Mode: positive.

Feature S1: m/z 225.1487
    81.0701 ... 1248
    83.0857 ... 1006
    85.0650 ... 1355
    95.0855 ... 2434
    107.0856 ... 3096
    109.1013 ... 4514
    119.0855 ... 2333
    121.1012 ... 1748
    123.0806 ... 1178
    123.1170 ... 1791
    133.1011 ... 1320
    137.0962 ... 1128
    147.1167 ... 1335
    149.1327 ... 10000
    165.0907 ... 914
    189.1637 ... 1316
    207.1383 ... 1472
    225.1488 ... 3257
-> Ion formula C13H21O3+; adduct and structure open. Estimated probability 1.00. Retention time: 570 s.
Assigned peaks: 81.0701 C6H9+; 83.0857 C6H11+; 85.0650 C5H9O+; 95.0855 C7H11+; 107.0856 C8H11+; 109.1013 C8H13+; 119.0855 C9H11+; 121.1012 C9H13+; 123.0806 C8H11O+; 123.1170 C9H15+; 133.1011 C10H13+ loss of C3H8O3; 137.0962 C9H13O+ loss of C4H8O2; 147.1167 C11H15+ loss of C2H6O3; 149.1327 C11H17+ loss of C2H4O3; 165.0907 C10H13O2+ loss of C3H8O; 207.1383 C13H19O2+ loss of H2O; 225.1488 C13H21O3+ precursor

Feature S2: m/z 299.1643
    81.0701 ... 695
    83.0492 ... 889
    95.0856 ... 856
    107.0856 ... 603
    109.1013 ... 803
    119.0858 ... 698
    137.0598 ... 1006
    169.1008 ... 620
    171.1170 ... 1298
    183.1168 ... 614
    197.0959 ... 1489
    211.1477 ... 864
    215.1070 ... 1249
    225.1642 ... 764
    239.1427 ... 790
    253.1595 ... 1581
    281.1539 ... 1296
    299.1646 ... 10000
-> Ion formula C19H23O3+; adduct and structure open. Estimated probability 1.00. Retention time: 572 s.
Assigned peaks: 81.0701 C6H9+; 83.0492 C5H7O+; 95.0856 C7H11+; 107.0856 C8H11+; 109.1013 C8H13+; 119.0858 C9H11+; 137.0598 C8H9O2+; 169.1008 C13H13+; 171.1170 C13H15+; 183.1168 C14H15+; 197.0959 C14H13O+; 211.1477 C16H19+ loss of C3H4O3; 215.1070 C14H15O2+ loss of C5H8O; 225.1642 C17H21+ loss of C2H2O3; 239.1427 C17H19O+ loss of C2H4O2; 253.1595 C18H21O+ loss of CH2O2; 281.1539 C19H21O2+ loss of H2O; 299.1646 C19H23O3+ precursor

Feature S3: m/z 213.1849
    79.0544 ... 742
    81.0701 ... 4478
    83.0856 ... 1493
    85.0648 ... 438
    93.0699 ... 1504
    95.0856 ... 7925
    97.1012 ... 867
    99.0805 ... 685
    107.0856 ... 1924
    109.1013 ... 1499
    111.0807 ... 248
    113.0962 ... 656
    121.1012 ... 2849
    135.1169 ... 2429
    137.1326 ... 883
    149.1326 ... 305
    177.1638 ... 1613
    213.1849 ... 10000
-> Likely formula C13H24O2 ([M+H]+, ion C13H25O2+). Estimated probability 0.89. Retention time: 573 s.
Assigned peaks: 79.0544 C6H7+; 81.0701 C6H9+; 83.0856 C6H11+; 85.0648 C5H9O+; 93.0699 C7H9+; 95.0856 C7H11+; 97.1012 C7H13+; 99.0805 C6H11O+; 107.0856 C8H11+; 109.1013 C8H13+; 113.0962 C7H13O+; 135.1169 C10H15+ loss of C3H10O2; 137.1326 C10H17+ loss of C3H8O2; 177.1638 C13H21+ loss of 2 H2O; 213.1849 C13H25O2+ precursor

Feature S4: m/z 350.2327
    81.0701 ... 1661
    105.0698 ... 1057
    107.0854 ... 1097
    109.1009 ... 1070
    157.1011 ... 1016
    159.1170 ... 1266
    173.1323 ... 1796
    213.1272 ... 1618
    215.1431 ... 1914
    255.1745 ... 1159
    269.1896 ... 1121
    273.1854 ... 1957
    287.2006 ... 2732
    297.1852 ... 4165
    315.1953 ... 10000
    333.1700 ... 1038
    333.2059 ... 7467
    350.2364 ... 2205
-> Ion formula C20H32NO4+; adduct and structure open. Estimated probability 1.00. Retention time: 574 s.
Assigned peaks: 81.0701 C6H9+; 105.0698 C8H9+; 107.0854 C8H11+; 109.1009 C8H13+; 157.1011 C12H13+; 159.1170 C12H15+; 173.1323 C13H17+; 215.1431 C15H19O+; 255.1745 C18H23O+ loss of C2H9NO3; 269.1896 C19H25O+ loss of CH7NO3; 273.1854 C18H25O2+ loss of C2H7NO2; 287.2006 C19H27O2+ loss of CH5NO2; 297.1852 C20H25O2+ loss of 2 H2O + NH3; 315.1953 C20H27O3+ loss of H2O + NH3; 333.2059 C20H29O4+ loss of NH3; 350.2364 C20H32NO4+ precursor

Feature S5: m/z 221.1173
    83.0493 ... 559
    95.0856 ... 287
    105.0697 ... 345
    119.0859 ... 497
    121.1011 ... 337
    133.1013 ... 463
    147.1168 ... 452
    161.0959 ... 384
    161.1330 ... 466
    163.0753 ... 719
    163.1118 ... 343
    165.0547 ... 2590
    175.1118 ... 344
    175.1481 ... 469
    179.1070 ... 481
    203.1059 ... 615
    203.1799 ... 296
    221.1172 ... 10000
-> Ion formula C13H17O3+; adduct and structure open. Estimated probability 1.00. Retention time: 574 s.
Assigned peaks: 83.0493 C5H7O+; 95.0856 C7H11+; 105.0697 C8H9+; 119.0859 C9H11+; 121.1011 C9H13+; 133.1013 C10H13+ loss of C3H4O3; 147.1168 C11H15+ loss of C2H2O3; 161.0959 C11H13O+ loss of C2H4O2; 163.0753 C10H11O2+ loss of C3H6O; 163.1118 C11H15O+ loss of C2H2O2; 165.0547 C9H9O3+ loss of C4H8; 175.1118 C12H15O+ loss of CH2O2; 179.1070 C11H15O2+ loss of C2H2O; 203.1059 C13H15O2+ loss of H2O; 221.1172 C13H17O3+ precursor

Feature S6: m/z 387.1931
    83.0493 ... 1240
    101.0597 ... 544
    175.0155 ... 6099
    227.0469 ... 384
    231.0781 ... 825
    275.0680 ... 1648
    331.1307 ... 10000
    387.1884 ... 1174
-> Not annotated. Retention time: 576 s.

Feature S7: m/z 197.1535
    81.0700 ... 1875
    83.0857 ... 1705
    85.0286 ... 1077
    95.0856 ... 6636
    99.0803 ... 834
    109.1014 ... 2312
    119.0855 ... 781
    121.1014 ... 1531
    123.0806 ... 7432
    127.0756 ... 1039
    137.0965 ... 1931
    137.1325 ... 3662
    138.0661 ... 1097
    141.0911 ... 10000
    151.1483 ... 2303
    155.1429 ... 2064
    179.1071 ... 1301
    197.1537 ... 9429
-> Ion formula C12H21O2+; adduct and structure open. Estimated probability 1.00. Retention time: 577 s.
Assigned peaks: 81.0700 C6H9+; 83.0857 C6H11+; 85.0286 C4H5O2+; 95.0856 C7H11+; 99.0803 C6H11O+ loss of C6H10O; 109.1014 C8H13+ loss of C4H8O2; 119.0855 C9H11+ loss of C3H10O2; 121.1014 C9H13+ loss of C3H8O2; 123.0806 C8H11O+ loss of C4H10O; 127.0756 C7H11O2+ loss of C5H10; 137.0965 C9H13O+ loss of C3H8O; 137.1325 C10H17+ loss of C2H4O2; 141.0911 C8H13O2+ loss of C4H8; 151.1483 C11H19+ loss of CH2O2; 155.1429 C10H19O+ loss of C2H2O; 197.1537 C12H21O2+ precursor

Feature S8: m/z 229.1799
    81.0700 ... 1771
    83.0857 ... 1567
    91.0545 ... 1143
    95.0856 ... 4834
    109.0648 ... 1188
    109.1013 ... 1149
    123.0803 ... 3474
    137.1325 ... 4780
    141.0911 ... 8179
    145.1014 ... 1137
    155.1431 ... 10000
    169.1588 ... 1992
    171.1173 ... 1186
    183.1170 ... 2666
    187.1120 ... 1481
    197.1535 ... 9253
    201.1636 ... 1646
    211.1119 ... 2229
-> Likely formula C13H24O3 ([M+H]+, ion C13H25O3+). Estimated probability 0.95. Retention time: 577 s.
Assigned peaks: 81.0700 C6H9+; 83.0857 C6H11+; 91.0545 C7H7+; 95.0856 C7H11+; 109.0648 C7H9O+; 109.1013 C8H13+; 123.0803 C8H11O+; 137.1325 C10H17+ loss of C3H8O3; 141.0911 C8H13O2+ loss of C5H12O; 145.1014 C11H13+ loss of C2H12O3; 155.1431 C10H19O+ loss of C3H6O2; 169.1588 C11H21O+ loss of C2H4O2; 197.1535 C12H21O2+ loss of CH4O

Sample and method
Source given for the study: environmental samples
MS platform: Q Exactive
Study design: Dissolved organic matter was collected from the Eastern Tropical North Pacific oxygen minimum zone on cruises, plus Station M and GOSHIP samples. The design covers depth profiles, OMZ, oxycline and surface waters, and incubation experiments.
Extract: solid phase extraction (PPL), methanol
Method: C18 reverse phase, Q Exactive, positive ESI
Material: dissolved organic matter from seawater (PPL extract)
Title: Lab ETNP 2017 and 2018
Tags: DOM, marine metabolomes
MassIVE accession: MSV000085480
